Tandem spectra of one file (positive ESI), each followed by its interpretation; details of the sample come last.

{"spectrum_id": "F1", "precursor_mz": 419.3152, "charge": "1+", "m_z": [57.0695, 71.0839, 72.0863, 85.0983, 86.0060, 93.0350, 149.0238], "intensity": [100, 35, 2, 16, 4, 22, 94], "ion": ["C4H9+", "", "", "", "", "", "C8H5O3+"]}
Call: C26H42O4, seen as [M+H]+. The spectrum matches Diisononyl phthalate, CC(C)CCCCCCOC(=O)c1ccccc1C(=O)OCCCCCCC(C)C (MSI level 2). Stereochemistry is not determined. Class: Benzenoids > Benzene and substituted derivatives. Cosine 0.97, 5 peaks. It comes off at 640 s.

{"spectrum_id": "F2", "precursor_mz": 820.6205, "charge": "1+", "m_z": [57.0713, 60.0807, 71.0738, 86.0964, 98.9833, 104.1056, 124.9981, 133.0676, 133.0842, 133.1042, 175.1501, 184.0729, 185.0745, 300.1902, 357.2651, 519.3214, 539.2369, 630.8972, 650.5802, 703.4880], "intensity": [2, 21, 3, 21, 7, 3, 19, 4, 5, 5, 2, 100, 8, 3, 3, 7, 4, 1, 6, 3], "ion": ["", "C3H10N+", "", "C5H12N+", "H4O4P+", "", "", "", "", "", "", "", "", "", "", "C30H48O5P+", "", "", "", ""]}
Call: [M+H]+ of PC O-40:6, C48H86NO7P (rule-based lipid annotation). It comes off at 650 s.

{"spectrum_id": "F3", "precursor_mz": 419.3152, "charge": "1+", "m_z": [57.0690, 65.0383, 71.0864, 73.0282, 116.0698, 149.0231, 149.0585, 227.2022], "intensity": [63, 6, 9, 15, 25, 100, 1, 19], "ion": ["C4H9+", "C5H5+", "C5H11+", "C3H5O2+", "", "C8H5O3+", "", ""]}
Call: C26H43O4+; most likely C26H42O4 as [M+H]+. No structure assigned. Class: Benzene and substituted derivatives. It comes off at 645 s.
Structure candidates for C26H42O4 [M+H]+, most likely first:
Diisononyl phthalate, CC(C)CCCCCCOC(=O)c1ccccc1C(=O)OCCCCCCC(C)C 25%
Bis(3,5,5-trimethylhexyl) phthalate, CC(CCOC(=O)c1ccccc1C(=O)OCCC(C)CC(C)(C)C)CC(C)(C)C 9%
CC(C)CCCCCCCCOC(=O)c1ccccc1C(=O)OCCCCC(C)C 9%
CC(C)CCCCCCCOC(=O)c1ccccc1C(=O)OCCCCCC(C)C 7%
Octyl decyl phthalate, CCCCCCCCCCOC(=O)c1ccccc1C(=O)OCCCCCCCC 5%
other 45%

{"spectrum_id": "F4", "precursor_mz": 820.6205, "charge": "1+", "m_z": [55.0549, 79.0533, 86.0958, 87.0994, 95.0481, 114.1257, 125.0007, 184.0724, 184.9740, 185.0742, 312.1577, 393.2292, 554.4371, 742.3615], "intensity": [4, 10, 13, 3, 10, 7, 16, 100, 1, 11, 4, 3, 6, 5], "ion": ["C4H7+", "C6H7+", "C5H12N+", "", "", "", "C2H6O4P+", "", "", "", "", "", "", ""]}
Call: Lipid: PC O-40:6 (C48H86NO7P, [M+H]+). Sum composition; the individual chains are not resolved. It comes off at 643 s.

{"spectrum_id": "F5", "precursor_mz": 820.6205, "charge": "1+", "m_z": [86.0958, 97.1025, 127.1122, 146.9787, 166.0834, 184.0730, 185.0743, 245.0603, 370.2410, 456.3380, 467.2012, 666.5190, 761.4830, 820.6128], "intensity": [11, 13, 5, 5, 2, 100, 5, 4, 5, 4, 1, 3, 1, 2], "ion": ["C5H12N+", "", "C8H15O+", "", "", "", "", "C17H9O2+", "", "", "", "", "", "precursor"]}
Call: C48H87NO7P+; most likely C48H86NO7P as [M+H]+. No structure assigned. Class: Glycerophospholipids. It comes off at 650 s.

{"spectrum_id": "F6", "precursor_mz": 842.6013, "charge": "1+", "m_z": [86.0954, 87.0995, 221.1207, 309.2730, 337.1750, 411.2912, 470.3109, 495.4517, 504.1724, 542.4830, 552.2360, 588.5208, 621.3412, 659.4085, 660.5361, 693.4751, 707.3524, 764.5115, 783.5253, 784.5349, 826.8063, 842.5973], "intensity": [100, 63, 9, 25, 31, 18, 61, 15, 38, 48, 7, 33, 8, 23, 33, 23, 18, 51, 15, 64, 17, 87], "ion": ["C5H12N+", "", "", "", "C13H31NaO6P+", "", "", "C33H60NaO+", "", "", "", "", "", "", "", "C39H68NO7P+•", "", "", "C45H77NaO7P+ (C3H9N lost)", "C45H78NaO7P+•", "", "precursor"]}
Call: Lipid PC O-40:6 (C48H86NO7P, [M+Na]+); chains and positions are not fixed. Another ion of the same compound would help confirm this. It comes off at 641 s.

{"spectrum_id": "F7", "precursor_mz": 820.6205, "charge": "1+", "m_z": [57.0330, 77.0383, 85.0650, 86.0973, 87.1003, 97.1003, 118.0529, 124.9989, 138.0995, 145.1011, 166.0606, 179.0948, 184.0736, 185.0736, 191.1798, 275.1576, 534.2567], "intensity": [12, 4, 7, 15, 14, 1, 4, 15, 5, 6, 4, 2, 100, 2, 5, 6, 3], "ion": ["C3H5O+", "", "C5H9O+", "C5H12N+", "", "", "", "C2H6O4P+", "", "C11H13+", "", "", "", "", "C14H23+", "", ""]}
Call: Lipid: PC O-40:6 (C48H86NO7P, [M+H]+). It comes off at 638 s.

{"spectrum_id": "F8", "precursor_mz": 820.6205, "charge": "1+", "m_z": [104.1050, 125.0003, 184.0730, 185.0715, 307.2355, 704.5476, 761.5022, 780.5686, 804.5740, 820.6200], "intensity": [14, 5, 54, 18, 15, 8, 4, 3, 7, 100], "ion": ["", "C2H6O4P+", "", "", "", "", "", "", "", "precursor"]}
Call: ether phosphatidylcholine; PC O-40:6; C48H86NO7P; [M+H]+. Only the total of carbons and double bonds is known. It comes off at 650 s.

{"spectrum_id": "F9", "precursor_mz": 820.6205, "charge": "1+", "m_z": [55.0186, 60.0795, 71.0842, 79.0512, 86.0959, 87.0996, 98.9818, 124.9988, 131.1635, 184.0726, 223.1511, 264.2679, 386.3093], "intensity": [15, 17, 8, 7, 7, 9, 12, 22, 9, 100, 7, 12, 8], "ion": ["C3H3O+", "", "", "", "C5H12N+", "", "", "C2H6O4P+", "", "", "", "C18H34N+", ""]}
Call: [M+H]+ of PC O-40:6, C48H86NO7P (rule-based lipid annotation). Sum composition; the individual chains are not resolved. It comes off at 667 s.

{"spectrum_id": "F10", "precursor_mz": 808.6166, "charge": "1+", "m_z": [84.0873, 184.0728, 323.2627, 323.3132, 333.1469, 353.3061, 355.1541, 419.1553, 466.2871, 469.2864, 504.3789, 509.4519, 520.3328, 527.3302, 537.4419, 552.5054, 621.4799, 625.5146, 626.5167, 707.5465, 711.4526, 808.6270], "intensity": [11, 100, 67, 2, 30, 3, 40, 37, 43, 51, 52, 28, 19, 60, 13, 24, 51, 54, 51, 19, 15, 88], "ion": ["", "", "", "", "", "", "", "", "", "", "C27H55NO5P+", "", "C30H49O5P+•", "", "C33H62O3P+", "", "", "C34H74O7P+", "C40H68NO4+", "", "", "precursor"]}
Call: Level 4: C47H87NO7P+. It comes off at 647 s.

{"spectrum_id": "F11", "precursor_mz": 820.6205, "charge": "1+", "m_z": [184.0730, 185.0766, 189.1231, 319.1528, 352.3551, 524.3996, 544.3438, 674.5261, 688.4005, 775.5186, 789.4886, 820.6241], "intensity": [100, 9, 12, 5, 7, 13, 4, 13, 13, 4, 6, 64], "ion": ["", "", "", "", "", "C31H57O4P+•", "", "C41H73NO4P+", "", "", "", "precursor"]}
Call: Level 3: PC O-40:6 | C48H86NO7P | [M+H]+. It comes off at 667 s.

{"spectrum_id": "F12", "precursor_mz": 820.6205, "charge": "1+", "m_z": [59.0732, 60.0802, 71.0717, 71.0845, 81.0713, 86.0961, 87.0997, 95.0841, 98.0959, 123.1157, 124.9971, 166.0607, 184.0724, 197.0805, 223.1125, 251.1225, 406.1908, 466.3413, 658.5037], "intensity": [5, 11, 7, 7, 1, 17, 10, 3, 3, 2, 4, 3, 100, 2, 4, 5, 1, 3, 1], "ion": ["", "C3H10N+", "", "", "", "C5H12N+", "", "", "", "", "", "", "", "", "", "", "", "", ""]}
Call: Lipid: PC O-40:6 (C48H86NO7P, [M+H]+). It comes off at 646 s.

{"spectrum_id": "F13", "precursor_mz": 820.6205, "charge": "1+", "m_z": [60.0817, 124.9986, 184.0726, 241.1902, 330.2039, 353.2427, 544.3298, 569.4438, 615.4908, 672.2391, 720.5690, 791.5818, 792.4397, 820.6252], "intensity": [7, 4, 100, 13, 3, 6, 22, 3, 3, 1, 3, 16, 5, 56], "ion": ["C3H10N+", "", "", "", "", "", "", "", "", "", "", "C46H82NO7P+•", "", "precursor"]}
Call: Level 3: PC O-40:6 | C48H86NO7P | [M+H]+. It comes off at 643 s.

{"spectrum_id": "F14", "precursor_mz": 842.6013, "charge": "1+", "m_z": [57.0688, 69.0346, 71.0849, 81.0712, 81.0812, 86.0960, 130.1617, 146.9824, 184.0719, 209.0781, 312.1464, 326.0810, 333.0940, 373.2701, 417.3028, 492.3839, 693.3375, 707.4842, 757.5388, 811.5300], "intensity": [46, 15, 100, 13, 2, 59, 7, 17, 15, 4, 14, 7, 9, 11, 7, 5, 5, 14, 2, 10], "ion": ["", "", "C5H11+", "", "", "C5H12N+", "", "C2H5NaO4P+", "", "C9H14NaO4+", "", "", "", "C22H38NaO3+", "", "C33H50NO2+", "", "", "", ""]}
Call: Lipid PC O-40:6 (C48H86NO7P, [M+Na]+); chains and positions are not fixed. Another ion of the same compound would help confirm this. It comes off at 641 s.

{"spectrum_id": "F15", "precursor_mz": 820.6205, "charge": "1+", "m_z": [184.0727, 184.2328, 185.0732, 333.1722, 551.4650, 699.4357, 735.5397, 820.6176], "intensity": [92, 3, 11, 11, 16, 5, 19, 100], "ion": ["", "", "", "C22H23NO2+•", "", "", "", "precursor"]}
Call: Level 3: PC O-40:6 | C48H86NO7P | [M+H]+. It comes off at 645 s.

{"spectrum_id": "F16", "precursor_mz": 820.6205, "charge": "1+", "m_z": [95.0852, 98.0964, 125.0042, 184.0726, 185.0739, 186.0744, 210.0802, 522.4645, 526.3287, 595.3555, 649.5369, 672.4901, 777.5273, 788.4288, 803.6103, 817.7582, 820.6235], "intensity": [14, 23, 2, 82, 10, 14, 8, 24, 8, 1, 3, 3, 7, 9, 21, 6, 100], "ion": ["C7H11+", "C6H12N+", "", "", "", "", "", "", "C28H49NO6P+", "", "", "", "", "", "", "", "precursor"]}
Call: ether phosphatidylcholine; PC O-40:6; C48H86NO7P; [M+H]+. It comes off at 648 s.

{"spectrum_id": "F17", "precursor_mz": 808.6166, "charge": "1+", "m_z": [60.0801, 69.0688, 81.0688, 85.1010, 86.0959, 91.0520, 108.0875, 111.0426, 137.0536, 145.0986, 149.1311, 184.0727, 186.0723, 272.2926, 391.1370, 400.2317, 410.2742, 689.5028], "intensity": [2, 14, 24, 7, 59, 12, 25, 13, 17, 6, 16, 100, 14, 4, 9, 9, 6, 12], "ion": ["", "", "", "C6H13+", "C5H12N+", "", "", "", "", "", "", "", "", "", "", "", "", ""]}
Call: The ion is best explained as C47H87NO7P+. It comes off at 647 s.

{"spectrum_id": "F18", "precursor_mz": 419.3152, "charge": "1+", "m_z": [57.0695, 65.0390, 77.0367, 93.0345, 121.0268, 149.0240, 252.1726], "intensity": [100, 35, 37, 34, 11, 48, 26], "ion": ["C4H9+", "C5H5+", "", "", "", "C8H5O3+", "C15H24O3+•"]}
Call: C26H43O4+; most likely C26H42O4 as [M+H]+. No structure assigned. Class: Benzene and substituted derivatives. It comes off at 649 s.
Structure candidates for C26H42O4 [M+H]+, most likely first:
Diisononyl phthalate, CC(C)CCCCCCOC(=O)c1ccccc1C(=O)OCCCCCCC(C)C 25%
Bis(3,5,5-trimethylhexyl) phthalate, CC(CCOC(=O)c1ccccc1C(=O)OCCC(C)CC(C)(C)C)CC(C)(C)C 9%
CC(C)CCCCCCCCOC(=O)c1ccccc1C(=O)OCCCCC(C)C 9%
CC(C)CCCCCCCOC(=O)c1ccccc1C(=O)OCCCCCC(C)C 7%
Octyl decyl phthalate, CCCCCCCCCCOC(=O)c1ccccc1C(=O)OCCCCCCCC 5%
other 45%

{"spectrum_id": "F19", "precursor_mz": 820.6205, "charge": "1+", "m_z": [95.0845, 127.0734, 184.0724, 184.8747, 271.1521, 339.1413, 401.2690, 429.0905, 549.4025, 575.5068, 577.5098, 757.5861, 765.5362, 776.5447, 804.7056, 820.6151], "intensity": [14, 15, 100, 2, 13, 9, 9, 10, 5, 3, 6, 8, 16, 7, 5, 31], "ion": ["", "", "", "", "", "", "C25H37O4+", "", "", "", "", "C47H82O5P+ (CH5NO2 lost)", "", "", "", "precursor"]}
Call: ether phosphatidylcholine; PC O-40:6; C48H86NO7P; [M+H]+. It comes off at 671 s.

{"spectrum_id": "F20", "precursor_mz": 820.6205, "charge": "1+", "m_z": [123.1193, 184.0733, 184.1326, 185.0733, 218.2027, 281.1885, 421.3250, 521.4586, 541.4285, 617.5270, 623.5432, 662.3973, 733.5325, 737.6628, 755.5303, 765.4870, 777.4731, 820.6249], "intensity": [8, 68, 1, 4, 6, 21, 25, 2, 4, 5, 7, 5, 7, 2, 6, 3, 3, 100], "ion": ["", "", "", "", "", "", "", "", "", "C36H74O5P+", "", "", "", "", "", "", "", "precursor"]}
Call: ether phosphatidylcholine; PC O-40:6; C48H86NO7P; [M+H]+. It comes off at 654 s.

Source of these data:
Source: Tunicata
Mass spectrometer: 6545 Q-TOF LC/MS
Preparation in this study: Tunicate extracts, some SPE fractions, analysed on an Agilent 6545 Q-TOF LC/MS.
Material: tunicate
Method: Agilent 6545 Q-TOF LC/MS
Title: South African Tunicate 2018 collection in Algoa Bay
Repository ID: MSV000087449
